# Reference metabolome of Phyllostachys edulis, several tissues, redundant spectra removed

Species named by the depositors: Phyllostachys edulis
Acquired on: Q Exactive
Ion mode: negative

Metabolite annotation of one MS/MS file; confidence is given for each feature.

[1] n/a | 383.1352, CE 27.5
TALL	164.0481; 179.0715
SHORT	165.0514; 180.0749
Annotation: Likely formula C18H24O9 ([M-H]-, ion C18H23O9-).
Assigned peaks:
- 179.0715 = C10H11O3-
- 164.0481 = C9H8O3-•

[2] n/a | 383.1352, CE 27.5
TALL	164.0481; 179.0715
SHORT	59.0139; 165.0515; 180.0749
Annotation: Likely formula C18H24O9 ([M-H]-, ion C18H23O9-).
Assigned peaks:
- 179.0715 = C10H11O3-
- 164.0481 = C9H8O3-•

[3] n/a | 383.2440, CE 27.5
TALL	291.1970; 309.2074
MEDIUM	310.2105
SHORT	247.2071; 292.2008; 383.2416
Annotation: Composition C21H35O6-; not identified further.
Assigned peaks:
- 383.2416 = C21H35O6- (precursor)
- 309.2074 = C18H29O4- loss of C3H6O2
- 291.1970 = C18H27O3- loss of C3H8O3
- 247.2071 = C17H27O- loss of C4H8O5

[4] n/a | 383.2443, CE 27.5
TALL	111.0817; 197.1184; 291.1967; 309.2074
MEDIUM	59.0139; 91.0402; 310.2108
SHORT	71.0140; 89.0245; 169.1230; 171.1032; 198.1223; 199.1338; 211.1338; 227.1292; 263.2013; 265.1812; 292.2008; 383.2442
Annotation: Composition C21H35O6-; not identified further.
Assigned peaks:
- 383.2442 = C21H35O6- (precursor)
- 309.2074 = C18H29O4- loss of C3H6O2
- 291.1967 = C18H27O3- loss of C3H8O3
- 265.1812 = C16H25O3- loss of C5H10O3
- 263.2013 = C17H27O2- loss of C4H8O4
- 227.1292 = C12H19O4- loss of C9H16O2
- 211.1338 = C12H19O3- loss of C9H16O3
- 199.1338 = C11H19O3- loss of C10H16O3
- 197.1184 = C11H17O3- loss of C10H18O3
- 171.1032 = C9H15O3-
- 169.1230 = C10H17O2-
- 111.0817 = C7H11O-
- 91.0402 = C3H7O3-
- 89.0245 = C3H5O3-
- 71.0140 = C3H3O2-
- 59.0139 = C2H3O2-

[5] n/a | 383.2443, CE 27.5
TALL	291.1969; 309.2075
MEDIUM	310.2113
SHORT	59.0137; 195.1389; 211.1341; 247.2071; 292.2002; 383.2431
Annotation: Composition C21H35O6-; not identified further. Likely class: Fatty Acyls.
Assigned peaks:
- 383.2431 = C21H35O6- (precursor)
- 309.2075 = C18H29O4- loss of C3H6O2
- 291.1969 = C18H27O3- loss of C3H8O3

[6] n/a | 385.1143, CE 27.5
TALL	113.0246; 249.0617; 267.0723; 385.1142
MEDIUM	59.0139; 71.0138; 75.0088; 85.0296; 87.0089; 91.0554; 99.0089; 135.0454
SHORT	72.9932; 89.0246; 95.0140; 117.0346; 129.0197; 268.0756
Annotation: Likely formula C17H22O10 ([M-H]-, ion C17H21O10-).
Possible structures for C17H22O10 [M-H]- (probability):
- O=C(Cc1ccccc1)OCC(O)COC1OC(C(=O)O)C(O)C(O)C1O (in silico) 12%
- O=C(Cc1ccccc1)OCC(CO)OC1OC(C(=O)O)C(O)C(O)C1O (in silico) 3%
- other 85%
Assigned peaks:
- 385.1142 = C17H21O10- (precursor)
- 267.0723 = C9H15O9- loss of C8H6O
- 249.0617 = C9H13O8- loss of C8H8O2
- 135.0454 = C8H7O2-
- 117.0346 = C8H5O-
- 113.0246 = C5H5O3-
- 99.0089 = C4H3O3-
- 95.0140 = C5H3O2-
- 91.0554 = C7H7-
- 89.0246 = C3H5O3-
- 87.0089 = C3H3O3-
- 85.0296 = C4H5O2-
- 75.0088 = C2H3O3-
- 72.9932 = C2HO3-
- 71.0138 = C3H3O2-
- 59.0139 = C2H3O2-

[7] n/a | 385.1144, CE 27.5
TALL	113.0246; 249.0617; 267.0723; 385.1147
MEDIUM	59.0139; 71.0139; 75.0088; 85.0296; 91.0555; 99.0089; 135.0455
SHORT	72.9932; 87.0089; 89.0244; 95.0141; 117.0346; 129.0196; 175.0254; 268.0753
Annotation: Likely formula C17H22O10 ([M-H]-, ion C17H21O10-).
Possible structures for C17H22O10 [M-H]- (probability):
- O=C(Cc1ccccc1)OCC(O)COC1OC(C(=O)O)C(O)C(O)C1O (in silico) 12%
- O=C(Cc1ccccc1)OCC(CO)OC1OC(C(=O)O)C(O)C(O)C1O (in silico) 3%
- other 85%
Assigned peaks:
- 385.1147 = C17H21O10- (precursor)
- 267.0723 = C9H15O9- loss of C8H6O
- 249.0617 = C9H13O8- loss of C8H8O2
- 135.0455 = C8H7O2-
- 117.0346 = C8H5O-
- 113.0246 = C5H5O3-
- 99.0089 = C4H3O3-
- 95.0141 = C5H3O2-
- 91.0555 = C7H7-
- 89.0244 = C3H5O3-
- 87.0089 = C3H3O3-
- 85.0296 = C4H5O2-
- 75.0088 = C2H3O3-
- 71.0139 = C3H3O2-
- 59.0139 = C2H3O2-

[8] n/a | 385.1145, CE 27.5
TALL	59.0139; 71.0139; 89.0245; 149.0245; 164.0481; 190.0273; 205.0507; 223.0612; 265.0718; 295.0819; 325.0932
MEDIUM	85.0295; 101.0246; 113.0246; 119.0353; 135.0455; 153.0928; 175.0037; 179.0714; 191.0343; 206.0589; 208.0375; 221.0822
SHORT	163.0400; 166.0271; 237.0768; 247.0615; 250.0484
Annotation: Composition C17H21O10-; not identified further.
Assigned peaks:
- 325.0932 = C15H17O8- loss of C2H4O2
- 295.0819 = C14H15O7- loss of C3H6O3
- 265.0718 = C13H13O6- loss of C4H8O4
- 247.0615 = C13H11O5- loss of C4H10O5
- 237.0768 = C12H13O5- loss of C5H8O5
- 223.0612 = C11H11O5- loss of C6H10O5
- 221.0822 = C12H13O4- loss of C5H8O6
- 208.0375 = C10H8O5-•
- 206.0589 = C11H10O4-•
- 205.0507 = C11H9O4- loss of C6H12O6
- 190.0273 = C10H6O4-•
- 179.0714 = C10H11O3-
- 164.0481 = C9H8O3-•
- 163.0400 = C9H7O3-
- 153.0928 = C9H13O2-
- 149.0245 = C8H5O3-
- 135.0455 = C8H7O2-
- 119.0353 = C4H7O4-
- 113.0246 = C5H5O3-
- 101.0246 = C4H5O3-
- 89.0245 = C3H5O3-
- 85.0295 = C4H5O2-
- 71.0139 = C3H3O2-
- 59.0139 = C2H3O2-

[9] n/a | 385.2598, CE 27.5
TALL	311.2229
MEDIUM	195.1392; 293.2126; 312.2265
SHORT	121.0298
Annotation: Composition C21H37O6-; not identified further. Likely class: Fatty Acyls.
Assigned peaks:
- 311.2229 = C18H31O4- loss of C3H6O2
- 293.2126 = C18H29O3- loss of C3H8O3
- 195.1392 = C12H19O2- loss of C9H18O4

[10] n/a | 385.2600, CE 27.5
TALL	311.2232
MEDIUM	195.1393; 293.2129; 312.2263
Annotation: Composition C21H37O6-; not identified further.
Assigned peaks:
- 311.2232 = C18H31O4- loss of C3H6O2
- 293.2129 = C18H29O3- loss of C3H8O3
- 195.1393 = C12H19O2- loss of C9H18O4

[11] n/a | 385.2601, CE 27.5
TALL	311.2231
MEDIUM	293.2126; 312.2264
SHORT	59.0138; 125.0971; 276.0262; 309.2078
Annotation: Composition C21H37O6-; not identified further.
Assigned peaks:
- 311.2231 = C18H31O4- loss of C3H6O2
- 293.2126 = C18H29O3- loss of C3H8O3

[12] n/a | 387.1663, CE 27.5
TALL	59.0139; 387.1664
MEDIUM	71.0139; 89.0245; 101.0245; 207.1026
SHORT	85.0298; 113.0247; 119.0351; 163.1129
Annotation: Likely formula C18H28O9 ([M-H]-, ion C18H27O9-).
Possible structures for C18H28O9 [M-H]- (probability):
- 12:4+3O fatty acyl hexoside, O=C(O)CC1CCC(=O)C1CC=CCCOC1OC(CO)C(O)C(O)C1O 30%
- CC=CC(CC1C(=O)CCC1CC(=O)O)OC1OC(CO)C(O)C(O)C1O 7%
- beta-Glucopyranosyl-11-hydroxyjasmonic acid, CC(C=CCC1C(=O)CCC1CC(=O)O)OC1OC(CO)C(O)C(O)C1O 5%
- O=C(O)CC1CCC(=O)C1CC=CCCOC1C(CO)OC(O)C(O)C1O 4%
- CCC=CCC1C(=O)CC(OC2OC(CO)C(O)C(O)C2O)C1CC(=O)O 4%
- other 50%
Assigned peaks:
- 387.1664 = C18H27O9- (precursor)
- 207.1026 = C12H15O3- loss of C6H12O6
- 163.1129 = C11H15O-
- 119.0351 = C4H7O4-
- 113.0247 = C5H5O3-
- 101.0245 = C4H5O3-
- 89.0245 = C3H5O3-
- 71.0139 = C3H3O2-
- 59.0139 = C2H3O2-

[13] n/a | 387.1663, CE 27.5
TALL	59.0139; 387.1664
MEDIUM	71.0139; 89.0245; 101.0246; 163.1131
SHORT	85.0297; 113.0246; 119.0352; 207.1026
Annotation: Likely formula C18H28O9 ([M-H]-, ion C18H27O9-).
Possible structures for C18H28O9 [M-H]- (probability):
- 12:4+3O fatty acyl hexoside, O=C(O)CC1CCC(=O)C1CC=CCCOC1OC(CO)C(O)C(O)C1O 30%
- CC=CC(CC1C(=O)CCC1CC(=O)O)OC1OC(CO)C(O)C(O)C1O 7%
- beta-Glucopyranosyl-11-hydroxyjasmonic acid, CC(C=CCC1C(=O)CCC1CC(=O)O)OC1OC(CO)C(O)C(O)C1O 5%
- O=C(O)CC1CCC(=O)C1CC=CCCOC1C(CO)OC(O)C(O)C1O 4%
- CCC=CCC1C(=O)CC(OC2OC(CO)C(O)C(O)C2O)C1CC(=O)O 4%
- other 50%
Assigned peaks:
- 387.1664 = C18H27O9- (precursor)
- 163.1131 = C11H15O-
- 119.0352 = C4H7O4-
- 113.0246 = C5H5O3-
- 101.0246 = C4H5O3-
- 89.0245 = C3H5O3-
- 71.0139 = C3H3O2-
- 59.0139 = C2H3O2-

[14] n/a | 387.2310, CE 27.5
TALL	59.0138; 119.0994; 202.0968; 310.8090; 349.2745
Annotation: Not annotated.

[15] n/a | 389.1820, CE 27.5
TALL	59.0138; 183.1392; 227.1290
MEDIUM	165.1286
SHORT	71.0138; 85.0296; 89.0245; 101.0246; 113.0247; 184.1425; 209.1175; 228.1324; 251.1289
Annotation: Likely formula C18H30O9 ([M-H]-, ion C18H29O9-).
Assigned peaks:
- 251.1289 = C14H19O4- loss of C4H10O5
- 227.1290 = C12H19O4- loss of C6H10O5
- 183.1392 = C11H19O2-
- 165.1286 = C11H17O-
- 113.0247 = C5H5O3-
- 101.0246 = C4H5O3-
- 89.0245 = C3H5O3-
- 71.0138 = C3H3O2-
- 59.0138 = C2H3O2-

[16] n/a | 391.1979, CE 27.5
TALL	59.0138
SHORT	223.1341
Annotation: Ion formula probably C18H31O9-.
Assigned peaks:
- 223.1341 = C13H19O3- loss of C5H12O6
- 59.0138 = C2H3O2-

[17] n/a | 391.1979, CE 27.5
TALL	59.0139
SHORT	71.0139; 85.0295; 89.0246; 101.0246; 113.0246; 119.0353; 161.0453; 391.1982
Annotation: Composition C18H31O9-; not identified further.
Assigned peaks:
- 391.1982 = C18H31O9- (precursor)
- 101.0246 = C4H5O3-
- 89.0246 = C3H5O3-
- 71.0139 = C3H3O2-
- 59.0139 = C2H3O2-

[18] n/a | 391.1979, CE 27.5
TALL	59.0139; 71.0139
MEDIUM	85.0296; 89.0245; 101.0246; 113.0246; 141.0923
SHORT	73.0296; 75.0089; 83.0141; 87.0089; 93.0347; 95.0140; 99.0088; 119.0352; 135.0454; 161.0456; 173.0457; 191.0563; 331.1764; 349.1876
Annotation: Likely formula C18H32O9 ([M-H]-, ion C18H31O9-).
Assigned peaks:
- 349.1876 = C16H29O8- loss of C2H2O
- 331.1764 = C16H27O7- loss of C2H4O2
- 173.0457 = C7H9O5-
- 161.0456 = C6H9O5-
- 141.0923 = C8H13O2-
- 119.0352 = C4H7O4-
- 113.0246 = C5H5O3-
- 101.0246 = C4H5O3-
- 89.0245 = C3H5O3-
- 87.0089 = C3H3O3-
- 85.0296 = C4H5O2-
- 73.0296 = C3H5O2-
- 71.0139 = C3H3O2-
- 59.0139 = C2H3O2-

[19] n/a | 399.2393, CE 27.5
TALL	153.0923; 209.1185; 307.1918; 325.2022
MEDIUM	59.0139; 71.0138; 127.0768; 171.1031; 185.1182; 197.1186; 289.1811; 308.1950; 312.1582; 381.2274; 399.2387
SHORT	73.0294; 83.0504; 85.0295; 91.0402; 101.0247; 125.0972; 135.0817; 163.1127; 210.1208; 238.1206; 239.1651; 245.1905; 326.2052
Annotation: Composition C21H35O7-; not identified further.
Assigned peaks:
- 399.2387 = C21H35O7- (precursor)
- 325.2022 = C18H29O5- loss of C3H6O2
- 312.1582 = C16H24O6-•
- 307.1918 = C18H27O4- loss of C3H8O3
- 289.1811 = C18H25O3- loss of C3H10O4
- 239.1651 = C14H23O3- loss of C7H12O4
- 209.1185 = C12H17O3- loss of C9H18O4
- 197.1186 = C11H17O3-
- 185.1182 = C10H17O3-
- 171.1031 = C9H15O3-
- 163.1127 = C11H15O-
- 153.0923 = C9H13O2-
- 135.0817 = C9H11O-
- 127.0768 = C7H11O2-
- 125.0972 = C8H13O-
- 101.0247 = C4H5O3-
- 91.0402 = C3H7O3-
- 85.0295 = C4H5O2-
- 83.0504 = C5H7O-
- 73.0294 = C3H5O2-
- 71.0138 = C3H3O2-
- 59.0139 = C2H3O2-

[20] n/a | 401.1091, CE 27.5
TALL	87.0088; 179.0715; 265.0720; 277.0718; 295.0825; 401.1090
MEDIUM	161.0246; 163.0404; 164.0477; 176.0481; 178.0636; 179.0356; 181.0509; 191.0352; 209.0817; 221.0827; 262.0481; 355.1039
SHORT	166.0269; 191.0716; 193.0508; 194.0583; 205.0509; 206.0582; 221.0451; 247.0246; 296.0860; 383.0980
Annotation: Composition C17H21O11-; not identified further.
Assigned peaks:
- 401.1090 = C17H21O11- (precursor)
- 383.0980 = C17H19O10- loss of H2O
- 355.1039 = C16H19O9- loss of CH2O2
- 295.0825 = C14H15O7- loss of C3H6O4
- 277.0718 = C14H13O6- loss of C3H8O5
- 265.0720 = C13H13O6- loss of C4H8O5
- 262.0481 = C13H10O6-•
- 221.0827 = C12H13O4- loss of C5H8O7
- 221.0451 = C11H9O5- loss of C6H12O6
- 209.0817 = C11H13O4- loss of C6H8O7
- 205.0509 = C11H9O4- loss of C6H12O7
- 194.0583 = C10H10O4-•
- 193.0508 = C10H9O4-
- 191.0716 = C11H11O3-
- 191.0352 = C10H7O4-
- 181.0509 = C9H9O4-
- 179.0715 = C10H11O3-
- 179.0356 = C9H7O4-
- 178.0636 = C10H10O3-•
- 176.0481 = C10H8O3-•
- 166.0269 = C8H6O4-•
- 164.0477 = C9H8O3-•
- 163.0404 = C9H7O3-
- 161.0246 = C9H5O3-
- 87.0088 = C3H3O3-

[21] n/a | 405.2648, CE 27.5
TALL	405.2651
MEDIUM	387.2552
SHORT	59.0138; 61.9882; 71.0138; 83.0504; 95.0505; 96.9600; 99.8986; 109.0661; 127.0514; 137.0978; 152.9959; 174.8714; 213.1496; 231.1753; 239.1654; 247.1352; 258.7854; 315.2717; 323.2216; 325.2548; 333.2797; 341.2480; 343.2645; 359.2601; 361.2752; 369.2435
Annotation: Composition C24H37O5-; not identified further. Likely class: Steroids and steroid derivatives.
Assigned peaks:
- 405.2651 = C24H37O5- (precursor)
- 387.2552 = C24H35O4- loss of H2O
- 369.2435 = C24H33O3- loss of 2 H2O
- 361.2752 = C23H37O3- loss of CO2
- 359.2601 = C23H35O3- loss of CH2O2
- 343.2645 = C23H35O2- loss of CH2O3
- 333.2797 = C22H37O2- loss of C2O3
- 325.2548 = C23H33O- loss of CH4O4
- 247.1352 = C15H19O3- loss of C9H18O2
- 239.1654 = C14H23O3- loss of C10H14O2
- 231.1753 = C16H23O- loss of C8H14O4
- 213.1496 = C12H21O3- loss of C12H16O2
- 137.0978 = C9H13O-
- 109.0661 = C7H9O-
- 95.0505 = C6H7O-
- 83.0504 = C5H7O-
- 71.0138 = C3H3O2-
- 59.0138 = C2H3O2-

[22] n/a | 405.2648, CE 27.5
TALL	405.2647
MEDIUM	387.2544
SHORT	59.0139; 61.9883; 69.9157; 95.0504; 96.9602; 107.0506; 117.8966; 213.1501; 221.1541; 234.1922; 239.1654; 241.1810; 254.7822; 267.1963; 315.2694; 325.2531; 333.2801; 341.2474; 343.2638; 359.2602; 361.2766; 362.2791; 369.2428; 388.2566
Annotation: Composition C24H37O5-; not identified further.
Assigned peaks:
- 405.2647 = C24H37O5- (precursor)
- 387.2544 = C24H35O4- loss of H2O
- 359.2602 = C23H35O3- loss of CH2O2
- 333.2801 = C22H37O2- loss of C2O3
- 315.2694 = C22H35O- loss of C2H2O4
- 267.1963 = C16H27O3- loss of C8H10O2
- 241.1810 = C14H25O3- loss of C10H12O2
- 239.1654 = C14H23O3- loss of C10H14O2
- 213.1501 = C12H21O3- loss of C12H16O2
- 107.0506 = C7H7O-
- 95.0504 = C6H7O-
- 59.0139 = C2H3O2-
